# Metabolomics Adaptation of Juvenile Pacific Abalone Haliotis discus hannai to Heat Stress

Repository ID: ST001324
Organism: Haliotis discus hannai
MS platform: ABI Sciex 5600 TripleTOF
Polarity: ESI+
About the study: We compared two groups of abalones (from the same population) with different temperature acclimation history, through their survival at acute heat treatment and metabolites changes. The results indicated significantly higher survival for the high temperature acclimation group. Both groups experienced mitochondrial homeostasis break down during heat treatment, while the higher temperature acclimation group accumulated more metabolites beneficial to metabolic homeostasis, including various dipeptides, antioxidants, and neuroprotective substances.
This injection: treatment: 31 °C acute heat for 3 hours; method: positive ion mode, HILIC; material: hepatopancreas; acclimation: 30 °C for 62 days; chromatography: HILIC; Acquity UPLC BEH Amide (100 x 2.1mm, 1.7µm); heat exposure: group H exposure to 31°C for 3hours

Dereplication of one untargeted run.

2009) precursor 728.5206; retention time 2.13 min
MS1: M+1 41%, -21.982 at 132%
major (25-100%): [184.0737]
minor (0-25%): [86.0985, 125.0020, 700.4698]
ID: The ion is C38H76NNaO8P+. Class: Glycerophospholipids. This ion alone may not settle the call.

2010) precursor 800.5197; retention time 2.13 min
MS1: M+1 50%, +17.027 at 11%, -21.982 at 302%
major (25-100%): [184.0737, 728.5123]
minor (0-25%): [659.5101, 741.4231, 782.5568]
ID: Ion C46H75NO8P+, likely [M+H]+ of C46H74NO8P; structure open. Class: Glycerophospholipids.
Assigned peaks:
  184.0737 C5H15NO4P+

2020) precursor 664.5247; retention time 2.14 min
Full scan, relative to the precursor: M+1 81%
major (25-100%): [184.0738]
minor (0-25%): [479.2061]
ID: [M+H]+ of PC O-28:0, C36H74NO7P (rule-based lipid annotation). Sum composition; the individual chains are not resolved.
Assigned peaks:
  184.0738 C5H15NO4P+

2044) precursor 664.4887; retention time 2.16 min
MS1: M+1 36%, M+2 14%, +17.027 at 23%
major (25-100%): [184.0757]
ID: Fragments are those of a phosphatidylcholine. Mass fits PC 27:0, C35H70NO8P, as [M+H]+.

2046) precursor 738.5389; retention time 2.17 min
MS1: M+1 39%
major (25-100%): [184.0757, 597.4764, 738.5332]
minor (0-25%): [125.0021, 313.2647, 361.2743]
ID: [M+H]+ of PC O-34:5, C42H76NO7P (rule-based lipid annotation).

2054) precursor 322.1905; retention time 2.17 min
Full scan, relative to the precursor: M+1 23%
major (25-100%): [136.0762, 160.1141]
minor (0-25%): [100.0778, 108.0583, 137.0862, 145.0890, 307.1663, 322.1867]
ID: The ion is C20H24N3O+.
Assigned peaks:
  136.0762 C8H10NO+
  160.1141 C11H14N+

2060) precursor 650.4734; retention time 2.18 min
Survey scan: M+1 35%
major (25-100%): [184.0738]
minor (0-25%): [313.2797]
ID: Level 3: PC 26:0 | C34H68NO8P | [M+H]+.
Assigned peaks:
  184.0738 C5H15NO4P+

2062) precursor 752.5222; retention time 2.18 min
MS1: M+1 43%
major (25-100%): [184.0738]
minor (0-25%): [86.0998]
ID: The ion is C40H76NNaO8P+. Class: Glycerophospholipids. This ion alone may not settle the call.

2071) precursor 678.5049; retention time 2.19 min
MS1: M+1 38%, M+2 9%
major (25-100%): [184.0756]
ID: Ion C36H73NO8P+, likely [M+H]+ of C36H72NO8P; structure open. Class: Glycerophospholipids.

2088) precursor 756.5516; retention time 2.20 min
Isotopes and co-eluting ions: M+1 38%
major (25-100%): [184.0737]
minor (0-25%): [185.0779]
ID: Ion C42H79NO8P+, likely [M+H]+ of C42H78NO8P; structure open. Class: Glycerophospholipids.
Assigned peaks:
  184.0737 C5H15NO4P+

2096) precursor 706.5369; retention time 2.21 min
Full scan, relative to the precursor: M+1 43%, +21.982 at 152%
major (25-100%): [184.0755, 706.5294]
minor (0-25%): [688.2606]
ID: Fragments are those of a phosphatidylcholine. Mass fits PC 30:0, C38H76NO8P, as [M+H]+.

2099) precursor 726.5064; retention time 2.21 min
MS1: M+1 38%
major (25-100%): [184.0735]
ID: The ion is C38H74NNaO8P+. Class: Glycerophospholipids. This ion alone may not settle the call.
